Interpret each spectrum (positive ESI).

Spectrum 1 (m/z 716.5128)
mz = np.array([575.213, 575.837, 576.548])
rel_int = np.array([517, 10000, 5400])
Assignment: Unassigned. tR 55.3 min.

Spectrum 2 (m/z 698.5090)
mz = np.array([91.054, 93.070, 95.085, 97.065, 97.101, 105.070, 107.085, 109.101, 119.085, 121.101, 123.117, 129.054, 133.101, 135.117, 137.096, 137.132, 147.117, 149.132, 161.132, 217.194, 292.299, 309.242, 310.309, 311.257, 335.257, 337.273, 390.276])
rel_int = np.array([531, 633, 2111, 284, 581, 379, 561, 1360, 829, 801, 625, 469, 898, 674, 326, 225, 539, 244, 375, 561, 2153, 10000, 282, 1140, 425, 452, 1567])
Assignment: The ion is C39H73NO7P+. Likely class: Glycerophospholipids. tR 55.0 min.
Fragment ions: m/z 91.054 C7H7+; m/z 93.070 C7H9+; m/z 95.085 C7H11+; m/z 97.101 C7H13+; m/z 107.085 C8H11+; m/z 109.101 C8H13+; m/z 119.085 C9H11+; m/z 121.101 C9H13+; m/z 123.117 C9H15+; m/z 129.054 C6H9O3+; m/z 133.101 C10H13+; m/z 135.117 C10H15+; m/z 147.117 C11H15+; m/z 217.194 C16H25+; m/z 292.299 C20H38N+; m/z 309.242 C19H33O3+; m/z 311.257 C19H35O3+; m/z 335.257 C21H35O3+; m/z 337.273 C21H37O3+; m/z 390.276 C20H41NO4P+

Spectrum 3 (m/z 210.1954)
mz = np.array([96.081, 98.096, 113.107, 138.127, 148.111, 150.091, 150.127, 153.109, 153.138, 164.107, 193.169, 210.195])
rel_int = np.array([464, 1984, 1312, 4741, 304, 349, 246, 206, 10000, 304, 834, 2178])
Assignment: C12H24N3+; most likely C12H23N3 as [M+H]+. No structure assigned. tR 55.4 min.
Fragment ions: m/z 96.081 C6H10N+; m/z 98.096 C6H12N+; m/z 113.107 C6H13N2+; m/z 138.127 C9H16N+; m/z 153.138 C9H17N2+; m/z 193.169 C12H21N2+; m/z 210.195 precursor

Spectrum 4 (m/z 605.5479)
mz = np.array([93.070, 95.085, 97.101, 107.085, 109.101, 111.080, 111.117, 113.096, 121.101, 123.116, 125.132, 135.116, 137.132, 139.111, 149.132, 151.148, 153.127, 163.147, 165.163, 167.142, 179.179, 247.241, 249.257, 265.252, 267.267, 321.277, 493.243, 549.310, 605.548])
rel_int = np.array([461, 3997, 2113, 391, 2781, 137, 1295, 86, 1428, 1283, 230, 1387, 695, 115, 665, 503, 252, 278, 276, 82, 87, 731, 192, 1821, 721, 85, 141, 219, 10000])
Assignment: The ion is C39H73O4+. Likely class: Glycerolipids. tR 54.8 min.
Fragment ions: m/z 93.070 C7H9+; m/z 95.085 C7H11+; m/z 97.101 C7H13+; m/z 107.085 C8H11+; m/z 109.101 C8H13+; m/z 111.117 C8H15+; m/z 121.101 C9H13+; m/z 123.116 C9H15+; m/z 125.132 C9H17+; m/z 135.116 C10H15+; m/z 137.132 C10H17+; m/z 149.132 C11H17+; m/z 151.148 C11H19+; m/z 153.127 C10H17O+; m/z 163.147 C12H19+; m/z 165.163 C12H21+; m/z 247.241 C18H31+; m/z 249.257 C18H33+; m/z 265.252 C18H33O+; m/z 267.267 C18H35O+; m/z 605.548 precursor

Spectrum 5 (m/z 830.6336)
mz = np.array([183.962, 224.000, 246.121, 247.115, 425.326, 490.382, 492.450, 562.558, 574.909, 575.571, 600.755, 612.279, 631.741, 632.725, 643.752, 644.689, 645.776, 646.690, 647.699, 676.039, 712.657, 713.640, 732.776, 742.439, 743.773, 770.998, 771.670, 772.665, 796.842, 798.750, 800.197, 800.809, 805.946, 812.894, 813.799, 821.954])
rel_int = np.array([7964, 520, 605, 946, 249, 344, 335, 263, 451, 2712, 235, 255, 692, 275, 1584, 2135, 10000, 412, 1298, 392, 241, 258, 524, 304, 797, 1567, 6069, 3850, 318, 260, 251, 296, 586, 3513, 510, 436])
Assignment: Unassigned. tR 55.4 min.

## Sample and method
Source: Homo sapiens
Instrument: LTQ Orbitrap Velos
Preparation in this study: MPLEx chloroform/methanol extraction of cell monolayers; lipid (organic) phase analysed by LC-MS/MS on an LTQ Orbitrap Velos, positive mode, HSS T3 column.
Sample metadata: method: lipidomics LC-MS/MS positive mode, HSS T3 column, LTQ Orbitrap Velos; time: 48 h; treatment: mock infection; material: primary human airway epithelial cells
Data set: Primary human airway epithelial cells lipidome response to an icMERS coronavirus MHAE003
